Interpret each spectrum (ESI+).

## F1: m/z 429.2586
81.0696 14 C6H9+
83.0852 10 C6H11+
93.0695 11 C7H9+
95.0850 14 C7H11+
97.0644 9 C6H9O+
105.0693 8 C8H9+
107.0850 13 C8H11+
109.0645 7
109.1005 18 C8H13+
119.0849 12 C9H11+
121.1004 10 C9H13+
123.0800 6
123.1161 12 C9H15+
129.0903 30 C7H13O2+
133.1004 12 C10H13+
135.1161 6
137.0562 6
145.1001 7
147.1160 10 C11H15+
149.0954 8 C10H13O+
161.1316 7
169.0827 18 C7H14NaO3+
169.1189 59 C8H18NaO2+
171.0042 50
189.0147 98 C8H6NaO4+
195.0981 18 C9H16NaO3+
207.1370 9 C13H19O2+
285.0715 31
301.1393 183 C16H22NaO4+ (loss of C8H16O)
317.0977 32
317.1331 145 C16H22NaO5+ (loss of C8H16)
411.2794 10
411.3257 6
429.2591 999 precursor
Call: Likely formula C24H38O5 ([M+Na]+, ion C24H38NaO5+). (p = 0.95). RT 658 s.

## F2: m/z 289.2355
85.1007 175 C6H13+
89.0592 81
99.1162 32
107.0696 68 C4H11O3+ (loss of C12H22O)
171.1368 999 C10H19O2+ (loss of C6H14O2)
191.1781 146 C14H23+ (loss of C2H10O4)
Call: Likely formula C16H32O4 ([M+H]+, ion C16H33O4+). (p = 0.99). RT 645 s.

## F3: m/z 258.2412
79.0540 58 C6H7+ (loss of C9H25NO2)
81.0695 999 C6H9+ (loss of C9H23NO2)
83.0852 712 C6H11+ (loss of C9H21NO2)
85.0644 288 C5H9O+ (loss of C10H23NO)
85.1009 79 C6H13+ (loss of C9H19NO2)
86.0961 35
88.0752 132 C4H10NO+ (loss of C11H22O)
90.0907 113 C4H12NO+ (loss of C11H20O)
95.0850 704 C7H11+ (loss of C8H21NO2)
97.1009 124 C7H13+ (loss of C8H19NO2)
99.0799 109 C6H11O+ (loss of C9H21NO)
109.1005 554 C8H13+ (loss of C7H19NO2)
113.0955 59 C7H13O+ (loss of C8H19NO)
119.0848 38
123.1161 523 C9H15+ (loss of C6H17NO2)
127.1107 38
141.1269 38
143.1426 69 C9H19O+ (loss of C6H13NO)
148.1197 39
159.1163 38
159.1562 38
160.1198 41
161.1319 50
162.1354 56
170.1041 54
176.1506 35
187.1109 36
188.1142 84
188.1504 44
198.1345 45
202.1662 50
225.1593 70
228.1461 51
240.1812 227
243.1682 74
258.2408 420 precursor
Call: The ion is C15H32NO2+. (p = 0.99). RT 655 s.

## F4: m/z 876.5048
81.0695 222 C6H9+
85.0643 514 C5H9O+
93.0695 266 C7H9+
95.0485 259 C6H7O+
95.0850 255 C7H11+
105.0691 214 C8H9+
107.0849 310 C8H11+
111.0797 241 C7H11O+
119.0849 255 C9H11+
121.0640 371 C8H9O+
131.0849 247 C10H11+
133.1003 362 C10H13+
135.0795 231 C9H11O+
139.0744 433 C8H11O2+
145.1001 295 C11H13+
149.0953 509 C10H13O+
151.0744 237 C9H11O2+
157.0999 205 C12H13+
159.1158 207 C12H15+
161.0951 462 C11H13O+
165.0900 274 C10H13O2+
167.1057 400 C10H15O2+
177.0900 757 C11H13O2+
179.1056 292 C11H15O2+
195.1002 983 C11H15O3+
209.1159 260 C12H17O3+
213.1104 999 C11H17O4+
257.1521 301 C17H21O2+
275.1629 263 C17H23O3+
335.1474 246 C18H23O6+
439.2831 232 C31H37NO+•
551.2820 243 C29H43O10+
787.4349 329 C47H63O10+ (loss of H11NO4)
805.4475 594 C47H65O11+ (loss of H9NO3)
823.4573 652 C47H67O12+ (loss of 2 H2O + NH3)
841.4703 204 C47H69O13+ (loss of H2O + NH3)
Call: The ion is C47H74NO14+. (p = 1.00). RT 650 s.

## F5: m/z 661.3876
81.0695 70 C6H9+
93.0694 48 C7H9+
95.0487 72 C6H7O+
95.0851 68 C7H11+
107.0850 69 C8H11+
109.0641 55 C7H9O+
109.1007 92 C8H13+
119.0850 61 C9H11+
121.1005 73 C9H13+
133.1002 62 C10H13+
145.1003 62 C11H13+
149.0949 64 C10H13O+
151.0744 48 C9H11O2+
159.1161 57 C12H15+
163.1107 62 C11H15O+
165.0902 50 C10H13O2+
177.0876 419 C9H14NaO2+
203.1424 48 C14H19O+
233.1511 49 C15H21O2+
235.1296 134 C12H20NaO3+
261.1446 406 C14H22NaO3+
329.2070 57 C19H30NaO3+
344.2312 56
361.2336 60 C20H34NaO4+
387.2483 999 C22H36NaO4+
389.2286 129 C23H33O5+
462.2553 60
476.2709 72
549.3566 54
567.3629 159
589.3528 79
599.3880 362 C34H56NaO7+ (loss of CH2O3)
611.3541 60
617.3994 195 C34H58NaO8+ (loss of CO2)
629.3621 520 C34H54NaO9+ (loss of CH4O)
643.3766 153 C35H56NaO9+ (loss of H2O)
Call: Likely formula C35H58O10 ([M+Na]+, ion C35H58NaO10+). (p = 0.96). RT 655 s.
Structure candidates for C35H58O10 [M+Na]+, most likely first: CCC1(C2OC(C3OC(=O)C(C)CC3C)CC2C)CCC(C2(C)CCC3(CC(O)C(C)C(C(C)C(OC)C(C)C(=O)O)O3)O2)O1 0.14; COC(C(C)C(=O)O)C(C)C1OC2(CCC(C)(C3C=CC(C)(C4OC(C5OC(C)(O)C(C)CC5C)CC4C)O3)O2)CC(O)C1C (in silico) 0.03; something else 0.83

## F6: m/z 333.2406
81.0695 177 C6H9+
83.0851 356 C6H11+
85.1007 416 C6H13+
89.0592 999
93.0693 318 C7H9+
95.0849 275 C7H11+
97.1006 125 C7H13+
107.0848 334 C8H11+
108.9947 148
109.1005 169 C8H13+
119.0847 101 C9H11+
121.1004 237 C9H13+
123.1160 116 C9H15+
125.1317 186 C9H17+
131.0846 93 C10H11+
133.0850 172
133.1004 86 C10H13+
135.1160 165 C10H15+ (loss of C11H18O3)
145.1003 160 C11H13+ (loss of C10H20O3)
147.1159 182 C11H15+ (loss of C10H18O3)
149.1316 974 C11H17+ (loss of C10H16O3)
151.0955 550
161.0970 80
163.1471 168 C12H19+ (loss of C9H14O3)
173.0950 136 C12H13O+ (loss of C9H20O2)
185.1312 78 C14H17+ (loss of C7H16O3)
191.1054 353 C12H15O2+ (loss of C9H18O)
199.1469 103 C15H19+ (loss of C6H14O3)
203.1082 88
219.2095 208 C16H27+ (loss of C5H6O3)
221.1193 413
227.1417 93
231.1368 96 C15H19O2+ (loss of C6H14O)
245.1522 185 C16H21O2+ (loss of C5H12O)
315.2300 753 C21H31O2+ (loss of H2O)
333.2383 182 precursor
Call: The ion is C21H33O3+. (p = 0.99). RT 651 s.

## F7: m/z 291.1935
79.0539 88 C6H7+
81.0695 144 C6H9+
83.0851 90 C6H11+
91.0536 88 C7H7+
93.0693 302 C7H9+ (loss of C11H18O3)
95.0849 203 C7H11+ (loss of C11H16O3)
105.0692 155 C8H9+ (loss of C10H18O3)
107.0848 277 C8H11+ (loss of C10H16O3)
109.1005 156 C8H13+ (loss of C10H14O3)
111.0797 99 C7H11O+ (loss of C11H16O2)
119.0847 156 C9H11+ (loss of C9H16O3)
121.1004 999 C9H13+ (loss of C9H14O3)
123.1160 106 C9H15+ (loss of C9H12O3)
125.0952 84 C8H13O+ (loss of C10H14O2)
131.0847 73
133.1003 142 C10H13+ (loss of C8H14O3)
135.1159 371 C10H15+ (loss of C8H12O3)
143.0846 83
145.1002 154 C11H13+ (loss of C7H14O3)
147.1159 89 C11H15+ (loss of C7H12O3)
151.0745 62 C9H11O2+ (loss of C9H16O)
157.1002 231 C12H13+ (loss of C6H14O3)
159.1158 107 C12H15+ (loss of C6H12O3)
165.0899 75 C10H13O2+ (loss of C8H14O)
171.1156 135 C13H15+ (loss of C5H12O3)
175.1107 63 C12H15O+ (loss of C6H12O2)
185.1313 88 C14H17+ (loss of C4H10O3)
203.1052 96
215.1781 214 C16H23+ (loss of C2H4O3)
221.1159 102 C13H17O3+ (loss of C5H10)
227.1779 114
245.1885 93 C17H25O+ (loss of CH2O2)
255.1729 113 C18H23O+ (loss of 2 H2O)
273.1834 152 C18H25O2+ (loss of H2O)
273.2192 62
291.1937 821 precursor
Call: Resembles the [M+H]+ spectrum of FA 18:4 (m/z 277.2162); the precursor differs by +O -H2. So [M+H]+ of C18H26O3. Most simply CH2 oxidized to a carbonyl, position undetermined. The link is tentative. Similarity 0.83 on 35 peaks. RT 638 s.

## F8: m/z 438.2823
83.0851 48 C6H11+
85.1007 65 C6H13+
89.0592 83
97.1006 158 C7H13+
107.0849 32
125.0953 275 C8H13O+
133.0851 64
143.1058 343 C8H15O2+
149.0224 999 C8H5O3+
167.0328 92 C8H7O4+
239.1474 46 C10H23O6+ (loss of C14H17N)
Call: The ion is C24H40NO6+. (p = 0.95). RT 642 s.

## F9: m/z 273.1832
75.0439 38 C3H7O2+ (loss of C15H18)
81.0695 49 C6H9+ (loss of C12H16O2)
83.0851 32 C6H11+ (loss of C12H14O2)
93.0693 31 C7H9+ (loss of C11H16O2)
95.0850 59 C7H11+ (loss of C11H14O2)
97.1006 383 C7H13+ (loss of C11H12O2)
105.0694 31 C8H9+ (loss of C10H16O2)
107.0848 45 C8H11+ (loss of C10H14O2)
109.0640 48 C7H9O+ (loss of C11H16O)
109.1005 46 C8H13+ (loss of C10H12O2)
119.0847 29 C9H11+ (loss of C9H14O2)
121.1004 44 C9H13+ (loss of C9H12O2)
123.1160 49 C9H15+ (loss of C9H10O2)
125.0953 53 C8H13O+ (loss of C10H12O)
133.1002 45 C10H13+ (loss of C8H12O2)
135.0795 29 C9H11O+ (loss of C9H14O)
135.1160 48 C10H15+ (loss of C8H10O2)
143.1058 209 C8H15O2+ (loss of C10H10)
145.1003 26 C11H13+ (loss of C7H12O2)
147.1160 41 C11H15+ (loss of C7H10O2)
149.0589 285 C9H9O2+ (loss of C9H16)
149.1315 27 C11H17+ (loss of C7H8O2)
159.1158 31 C12H15+ (loss of C6H10O2)
161.0953 40 C11H13O+ (loss of C7H12O)
161.1316 33 C12H17+ (loss of C6H8O2)
163.1472 33 C12H19+ (loss of C6H6O2)
171.1157 32 C13H15+ (loss of C5H10O2)
173.1315 40 C13H17+ (loss of C5H8O2)
175.1467 25 C13H19+ (loss of C5H6O2)
191.1416 41 C13H19O+ (loss of C5H6O)
199.1469 26 C15H19+ (loss of C3H6O2)
217.1580 27 C15H21O+ (loss of C3H4O)
231.1729 41 C16H23O+ (loss of C2H2O)
255.1730 47 C18H23O+ (loss of H2O)
255.2091 65
273.1833 999 precursor
Call: The ion is C18H25O2+. (p = 0.99). RT 649 s.

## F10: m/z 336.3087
85.1007 186 C6H13+
89.0591 999
100.0750 216
107.0695 62 C4H11O3+
133.0850 282
151.0955 660 C6H15O4+ (loss of C12H27N)
224.0395 32
319.2821 194 C18H39O4+ (loss of NH3)
Call: The ion is C18H42NO4+. (p = 1.00). RT 645 s.

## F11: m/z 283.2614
79.0538 159 C6H7+
81.0695 768 C6H9+
83.0851 999 C6H11+
85.0643 91 C5H9O+ (loss of C13H26O)
85.1007 559 C6H13+ (loss of C12H22O2)
93.0693 443 C7H9+ (loss of C11H26O2)
95.0849 792 C7H11+ (loss of C11H24O2)
97.0641 399 C6H9O+ (loss of C12H26O)
97.1005 873 C7H13+ (loss of C11H22O2)
99.0797 186 C6H11O+ (loss of C12H24O)
107.0848 492 C8H11+ (loss of C10H24O2)
109.1004 560 C8H13+ (loss of C10H22O2)
111.0797 354 C7H11O+ (loss of C11H24O)
111.1160 364 C8H15+ (loss of C10H20O2)
115.0746 131 C6H11O2+ (loss of C12H24)
121.1003 686 C9H13+ (loss of C9H22O2)
123.1160 263 C9H15+ (loss of C9H20O2)
125.0952 331 C8H13O+ (loss of C10H22O)
125.1316 96 C9H17+ (loss of C9H18O2)
129.0900 101 C7H13O2+ (loss of C11H22)
135.1158 810 C10H15+ (loss of C8H20O2)
137.1315 139 C10H17+ (loss of C8H18O2)
139.1107 403 C9H15O+ (loss of C9H20O)
143.1057 98 C8H15O2+ (loss of C10H20)
149.1315 693 C11H17+ (loss of C7H18O2)
151.1471 107 C11H19+ (loss of C7H16O2)
153.1263 332 C10H17O+ (loss of C8H18O)
163.1470 440
167.1418 273 C11H19O+ (loss of C7H16O)
177.1625 355
181.1573 183 C12H21O+ (loss of C6H14O)
191.1780 223
195.1728 132 C13H23O+ (loss of C5H12O)
209.1886 98 C14H25O+ (loss of C4H10O)
247.2403 786 C18H31+ (loss of 2 H2O)
265.2507 474 C18H33O+ (loss of H2O)
Call: The ion is C18H35O2+. (p = 1.00). RT 660 s.

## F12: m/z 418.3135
81.0695 274 C6H9+
83.0851 363 C6H11+
93.0693 74 C7H9+
95.0849 299 C7H11+
96.0882 62
97.0642 55 C6H9O+
97.1006 357 C7H13+
105.0693 55 C8H9+
107.0849 99 C8H11+
109.1005 222 C8H13+
111.0798 54 C7H11O+
111.1161 174 C8H15+
119.0848 84 C9H11+
121.1004 178 C9H13+
122.1037 54
123.1160 120 C9H15+
125.1316 69 C9H17+
133.1003 130 C10H13+
135.1160 154 C10H15+
136.1194 55
137.1316 52 C10H17+
147.1160 111 C11H15+
149.1315 112 C11H17+
151.1108 68 C10H15O+
161.1316 100 C12H17+
163.1472 85 C12H19+
165.1264 69 C11H17O+
175.1472 68 C13H19+
179.1419 68 C12H19O+
245.2248 191
248.2440 136
263.2354 197
265.2509 67 C18H33O+ (loss of C4H11NO5)
266.2543 252
340.2909 339
341.2666 999 C20H37O4+ (loss of C2H7NO2)
Call: Likely formula C22H40O6 ([M+NH4]+, ion C22H44NO6+). Class: Fatty Acyls. (p = 0.97). RT 647 s.

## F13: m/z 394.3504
81.0696 36
83.0852 170 C6H11+
85.1008 614 C6H13+
87.0801 34
89.0592 999
95.0849 31
97.1007 91 C7H13+
99.1161 70 C7H15+
103.0748 584 C5H11O2+
107.0697 76 C4H11O3+
109.1005 44 C8H13+
117.0903 55 C6H13O2+
133.0851 498
139.1473 148 C10H19+
141.1630 55 C10H21+
149.0225 112
150.0261 39
150.9848 135
151.0956 94 C6H15O4+
161.1164 67 C8H17O3+
168.9945 99
174.1267 300
175.1312 36
177.1110 108
195.1215 785 C8H19O5+ (loss of C13H29N)
237.1675 55 C11H25O5+ (loss of C10H23N)
301.2717 41 C18H37O3+ (loss of C3H11NO2)
377.3240 343 C21H45O5+ (loss of NH3)
Call: Likely formula C21H44O5 ([M+NH4]+, ion C21H48NO5+). Class: Organooxygen compounds. (p = 0.93). RT 654 s.
Structure candidates for C21H44O5 [M+NH4]+, most likely first: 2-[2-[2-(2-tridecoxyethoxy)ethoxy]ethoxy]ethanol, CCCCCCCCCCCCCOCCOCCOCCOCCO 0.27; CCCCCCCCCCCCOCCCOCCOCCOCCO (in silico) 0.04; something else 0.69

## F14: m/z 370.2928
85.1008 305 C6H13+
89.0592 337
93.0693 95 C7H9+
95.0486 39
121.0640 780 C8H9O+
133.0851 213
139.0744 88 C8H11O2+
147.0795 41 C10H11O+
165.0900 599 C10H13O2+
209.1160 45
227.1265 999 C12H19O4+ (loss of C9H21N)
Call: Likely formula C21H36O4 ([M+NH4]+, ion C21H40NO4+). (p = 0.99). RT 635 s.
Structure candidates for C21H36O4 [M+NH4]+, most likely first: CCCCCCC(C)(C)c1ccc(OCCOCCOCCO)cc1 0.29; something else 0.71

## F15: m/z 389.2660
109.1005 41 C8H13+
111.1162 38
149.0224 999 C8H5O3+
167.0328 116 C8H7O4+
389.2624 66 precursor
Call: The ion is C24H37O4+. Class: Benzene and substituted derivatives. (p = 0.99). RT 659 s.

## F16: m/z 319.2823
85.1008 205 C6H13+
89.0592 999
107.0696 53 C4H11O3+
133.0851 181
151.0956 288 C6H15O4+ (loss of C12H24)
Call: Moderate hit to Triethylene Glycol Monododecyl Ether, CCCCCCCCCCCCOCCOCCOCCO; C18H38O4 as [M+H]+. The formula is firmer than the structure. Chain isomers are possible. Co-elutes with F10, which gives this ion as a fragment: possibly formed in the source. RT 645 s.

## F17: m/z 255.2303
81.0695 623 C6H9+ (loss of C10H22O2)
83.0851 999 C6H11+ (loss of C10H20O2)
85.1007 356 C6H13+ (loss of C10H18O2)
93.0693 364 C7H9+ (loss of C9H22O2)
95.0849 646 C7H11+ (loss of C9H20O2)
97.0642 298 C6H9O+ (loss of C10H22O)
97.1006 762 C7H13+ (loss of C9H18O2)
107.0849 429 C8H11+ (loss of C8H20O2)
109.1005 490 C8H13+ (loss of C8H18O2)
111.0798 277 C7H11O+ (loss of C9H20O)
111.1161 308 C8H15+ (loss of C8H16O2)
115.0747 131 C6H11O2+ (loss of C10H20)
121.1004 534 C9H13+ (loss of C7H18O2)
123.1160 307 C9H15+ (loss of C7H16O2)
125.0953 278 C8H13O+ (loss of C8H18O)
129.0902 126 C7H13O2+ (loss of C9H18)
131.0846 179
135.1159 640 C10H15+ (loss of C6H16O2)
137.1316 171 C10H17+ (loss of C6H14O2)
139.1108 272 C9H15O+ (loss of C7H16O)
147.1159 361
149.1316 582
153.1264 238 C10H17O+ (loss of C6H14O)
159.1158 132
163.1471 377
167.1419 203 C11H19O+ (loss of C5H12O)
173.1315 683
181.0849 174
181.1576 154 C12H21O+ (loss of C4H10O)
185.1312 240
199.0952 197
199.1465 135
213.0352 140
219.2094 758 C16H27+ (loss of 2 H2O)
237.2198 423 C16H29O+ (loss of H2O)
255.2306 186 precursor
Call: The ion is C16H31O2+. Class: Fatty Acyls. (p = 1.00). RT 642 s.

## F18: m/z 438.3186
81.0695 307 C6H9+
89.0592 161
93.0693 173 C7H9+
95.0849 342 C7H11+
97.1006 157 C7H13+
105.0692 146 C8H9+
107.0848 308 C8H11+
109.1005 210 C8H13+
119.0847 183 C9H11+
121.1003 294 C9H13+
123.1160 161 C9H15+
125.0953 186 C8H13O+
133.1003 176 C10H13+
135.1159 266 C10H15+
145.1003 170 C11H13+
147.1158 178 C11H15+
149.0224 774 C8H5O3+
149.0952 233 C10H13O+
150.0257 190
153.1264 258 C10H17O+
158.0802 146 C7H12NO3+
159.1158 153 C12H15+
161.1315 346 C12H17+
185.1313 179 C14H17+
199.1469 219 C15H19+
283.2403 326
318.2773 372 C21H36NO+ (loss of C4H8O4)
325.2505 158 C23H33O+ (loss of C2H11NO4)
343.2610 354 C23H35O2+ (loss of C2H9NO3)
360.2875 174 C23H38NO2+ (loss of C2H6O3)
361.2715 256 C23H37O3+ (loss of C2H7NO2)
378.2981 309 C23H40NO3+ (loss of C2H4O2)
379.2821 205 C23H39O4+ (loss of C2H5NO)
402.2978 433 C25H40NO3+ (loss of 2 H2O)
420.3081 999 C25H42NO4+ (loss of H2O)
438.3193 536 precursor
Call: The ion is C25H44NO5+. (p = 0.94). RT 640 s.

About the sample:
Source given for the study: environmental samples
MS platform: Q Exactive
Preparation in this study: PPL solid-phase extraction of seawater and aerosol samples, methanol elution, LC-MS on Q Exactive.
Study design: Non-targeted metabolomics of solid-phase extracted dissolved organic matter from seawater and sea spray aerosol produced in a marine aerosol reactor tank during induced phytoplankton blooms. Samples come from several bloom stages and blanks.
Run details: extract: PPL solid-phase extraction, methanol elution; time: bloom 2A
Project: IIN - MART2018 Sea Spray Aerosol
